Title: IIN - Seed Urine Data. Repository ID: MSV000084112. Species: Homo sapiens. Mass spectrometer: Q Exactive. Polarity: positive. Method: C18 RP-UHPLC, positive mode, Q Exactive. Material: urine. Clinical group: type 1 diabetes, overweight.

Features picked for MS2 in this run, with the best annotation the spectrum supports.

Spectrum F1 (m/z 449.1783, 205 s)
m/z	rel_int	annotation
61.0400	34
81.0699	13	C6H9+
85.0284	79	C4H5O2+
93.0699	20	C7H9+
95.0854	22	C7H11+
105.0698	10	C8H9+
119.0856	13	C9H11+
125.0959	19	C8H13O+
133.1008	13	C10H13+
135.1167	39	C10H15+
141.0180	16	C6H5O4+
145.1008	11	C11H13+
147.1166	13	C11H15+
149.1325	23	C11H17+
159.1169	29	C12H15+
161.1325	17	C12H17+
177.1273	45	C12H17O+
195.1378	100	C12H19O2+
203.0705	16	C12H11O3+
203.1429	26	C14H19O+
219.1379	15	C14H19O2+
221.1537	38	C14H21O2+
227.1276	29	C12H19O4+
255.2103	13
273.1113	11	C16H17O4+
273.1597	13
274.1430	22
449.1772	85	C21H30NaO9+ precursor
C21H30NaO9+; most likely C21H30O9 as [M+Na]+. No structure assigned. This ion alone may not settle the call.

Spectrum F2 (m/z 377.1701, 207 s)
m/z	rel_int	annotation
60.0811	23	C3H10N+
67.0545	9	C5H7+
69.0700	8	C5H9+
81.0699	32	C6H9+
85.0284	100	C4H5O2+
86.0317	6
95.0601	6	C5H7N2+
95.0854	69	C7H11+
96.0680	39
96.0888	7
107.0853	6	C8H11+
109.1010	16	C8H13+
119.0854	9	C9H11+
121.1011	8	C9H13+
137.1323	6	C10H17+
139.1115	6	C9H15O+
144.1021	8	C7H14NO2+
145.0493	6	C6H9O4+
151.1479	20	C11H19+
161.1323	23	C12H17+
169.1587	24	C11H21O+
179.1428	17	C12H19O+
197.1534	14	C12H21O2+
245.0548	6	C12H9N2O4+
277.0810	15	C13H13N2O5+
331.1638	7	C18H23N2O4+ (CH2O2 lost)
359.1594	15	C19H23N2O5+ (H2O lost)
377.1703	74	C19H25N2O6+ precursor
Tentative composition C19H25N2O6+.

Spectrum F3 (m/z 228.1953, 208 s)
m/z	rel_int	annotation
67.0546	14	C5H7+
69.0702	15	C5H9+
76.0395	17	C2H6NO2+
79.0542	11	C6H7+
81.0699	18	C6H9+
85.0284	100	C4H5O2+
86.0965	23	C5H12N+
93.0699	12	C7H9+
95.0491	15	C6H7O+
97.0651	10	C6H9O+
99.0440	12	C5H7O2+
105.0699	10	C8H9+
107.0855	14	C8H11+
114.0663	11
121.1009	15	C9H13+
131.0854	9
133.1010	14	C10H13+ (C3H13NO2 lost)
135.1167	20	C10H15+ (C3H11NO2 lost)
145.1017	12
147.1167	23	C11H15+ (C2H11NO2 lost)
149.0595	9
158.9878	16
163.1122	11
169.1223	79	C10H17O2+ (C3H9N lost)
191.1064	12
193.1215	12
201.0093	9
228.1964	18	C13H26NO2+ precursor
C13H26NO2+; most likely C13H26NO2 as [M]+. No structure assigned. Likely class: Organonitrogen compounds.

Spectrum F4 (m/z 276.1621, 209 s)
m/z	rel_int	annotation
61.0399	9
67.0545	13	C5H7+
69.0703	13	C5H9+
71.0494	11	C4H7O+
79.0544	8	C6H7+
81.0700	34	C6H9+
91.0541	8	C7H7+
93.0696	15	C7H9+
95.0854	50	C7H11+
97.0646	8	C6H9O+
105.0697	10	C8H9+
107.0854	10	C8H11+
109.1010	8	C8H13+
113.0960	11	C7H13O+
119.0856	13	C9H11+
121.1014	7	C9H13+
123.0800	7	C8H11O+
133.1007	9	C10H13+
141.0906	8	C8H13O2+
159.1164	7	C12H15+
161.1323	23	C12H17+
175.1473	9	C13H19+
197.1535	11	C12H21O2+ (CH5NOS lost)
221.1538	17
230.1180	8
230.1570	33	C12H24NOS+ (CH2O2 lost)
239.1646	8
276.1620	100	C13H26NO3S+ precursor
Formula only (level 4): C13H25NO3S, [M+H]+.

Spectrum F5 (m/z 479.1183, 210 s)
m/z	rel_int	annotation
85.0284	8	C4H5O2+
137.0595	4	C8H9O2+
153.0182	36	C7H5O4+
171.0289	10	C7H7O5+
177.0544	47	C10H9O3+
179.0338	10	C9H7O4+
249.1847	4
269.1164	4	C17H17O3+
285.0749	7	C16H13O5+
303.0854	100	C16H15O6+
303.1575	4
304.0878	10
Composition C22H23O12+; not identified further. Likely class: Flavonoids.

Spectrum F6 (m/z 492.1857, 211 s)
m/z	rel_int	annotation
61.0400	14
81.0700	7	C6H9+
93.0698	7	C7H9+
95.0853	8	C7H11+
105.0698	9	C8H9+
107.0490	43	C7H7O+
119.0855	7	C9H11+
121.0650	8	C8H9O+
133.0647	100	C9H9O+
145.1011	7	C11H13+
147.1171	8	C11H15+
149.0598	12	C9H9O2+
161.1322	17	C12H17+
171.1168	15	C13H15+
175.1115	7	C12H15O+
189.1272	8	C13H17O+
201.1634	8	C15H21+
203.1433	8	C14H19O+
217.1223	17	C14H17O2+
221.1533	14	C14H21O2+
235.1327	7	C14H19O3+
245.1535	13	C16H21O2+
263.1064	26	C18H15O2+
263.1635	11	C16H23O3+
281.1162	55	C18H17O3+
299.1269	79	C18H19O4+
313.1452	8
474.2143	13
C24H30NO10+; most likely C24H26O10 as [M+NH4]+. No structure assigned. Likely class: Lignan glycosides.
Candidates for C24H26O10 [M+NH4]+, with the chance of each: Enterolactone 3''-glucuronide, O=C1OCC(Cc2cccc(OC3OC(C(=O)O)C(O)C(O)C3O)c2)C1Cc1cccc(O)c1, p=0.07 | Enterolactone 3'-glucuronide, O=C1OCC(Cc2cccc(O)c2)C1Cc1cccc(OC2OC(C(=O)O)C(O)C(O)C2O)c1, p=0.07 | something else, p=0.86

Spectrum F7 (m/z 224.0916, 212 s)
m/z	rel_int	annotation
61.0400	17
67.0545	5	C5H7+
79.0544	8	C6H7+
81.0701	5	C6H9+
91.0540	4	C7H7+
93.0698	13	C7H9+
95.0490	5	C6H7O+
95.0854	5	C7H11+
105.0698	6	C8H9+
107.0854	4	C8H11+
111.0440	5	C6H7O2+
113.9635	5
114.0664	11
119.0854	4	C9H11+
121.0649	7	C8H9O+
121.1012	5	C9H13+
131.0858	5	C10H11+ (CH3NO4 lost)
149.0597	100	C9H9O2+ (C2H5NO2 lost)
150.0630	6
155.9745	5
161.0960	6
165.0909	4	C10H13O2+ (CHNO2 lost)
178.0978	32
Composition C11H14NO4+; not identified further.

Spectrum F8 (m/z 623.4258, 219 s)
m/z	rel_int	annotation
60.0812	5	C3H10N+
85.0284	42	C4H5O2+
93.0699	5	C7H9+
123.1166	14	C9H15+
253.1425	8	C14H21O4+
310.1993	9
311.2037	15
312.2159	100	C17H30NO4+
313.2197	19
Composition C34H59N2O8+; not identified further.

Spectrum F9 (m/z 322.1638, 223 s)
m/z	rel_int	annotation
56.9652	6
81.0699	6	C6H9+
85.0284	11	C4H5O2+
120.0808	43	C8H10N+
133.1008	8	C10H13+
147.0803	6	C10H11O+
151.0752	100	C9H11O2+
166.0861	8	C9H12NO2+
229.1222	8	C15H17O2+ (C2H7NO3 lost)
237.0796	87
247.1327	16	C15H19O3+ (C2H5NO2 lost)
255.0898	37
258.1484	10	C16H20NO2+ (CH2O2 + H2O lost)
259.0847	8
263.0583	8
263.1644	11	C16H23O3+ (CHNO2 lost)
281.0689	18
322.1677	11	C17H24NO5+ precursor
C17H24NO5+; most likely C17H23NO5 as [M+H]+. No structure assigned. Likely class: Carboxylic acids and derivatives.
Candidates for C17H23NO5 [M+H]+, with the chance of each: Cc1c(O)cc2c(c1C)OC(C)(CCC(=O)NCC(=O)O)CC2 (in silico), p=0.18 | something else, p=0.82

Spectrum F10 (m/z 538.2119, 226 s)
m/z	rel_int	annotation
85.0285	11	C4H5O2+
113.0233	8	C5H5O3+
123.1166	10	C9H15+
131.0337	7	C5H7O4+
141.0181	100	C6H5O4+
151.1114	5	C10H15O+
159.0287	37	C6H7O5+
169.1221	16	C10H17O2+
177.0391	9	C6H9O6+
317.0493	5	C12H13O10+
C22H36NO14+; most likely C22H32O14 as [M+NH4]+. No structure assigned.

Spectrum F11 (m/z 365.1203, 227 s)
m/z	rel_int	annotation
67.0546	6	C5H7+
81.0700	12	C6H9+
85.0283	9	C4H5O2+
93.0698	9	C7H9+
95.0856	8	C7H11+
107.0852	9	C8H11+
123.1168	12	C9H15+
135.1169	7	C10H15+
181.0105	17	C6H6NaO5+
189.0885	54	C10H14NaO2+
199.0212	100	C6H8NaO6+
365.1210	19	C16H22NaO8+ precursor
C16H22NaO8+; most likely C16H22O8 as [M+Na]+. No structure assigned.

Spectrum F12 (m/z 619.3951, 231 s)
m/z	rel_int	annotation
85.0284	65	C4H5O2+
93.0698	4	C7H9+
121.1011	10	C9H13+
149.0961	5	C10H13O+
251.1274	6	C14H19O4+
310.2003	100	C17H28NO4+
311.2033	7
Composition C34H55N2O8+; not identified further.
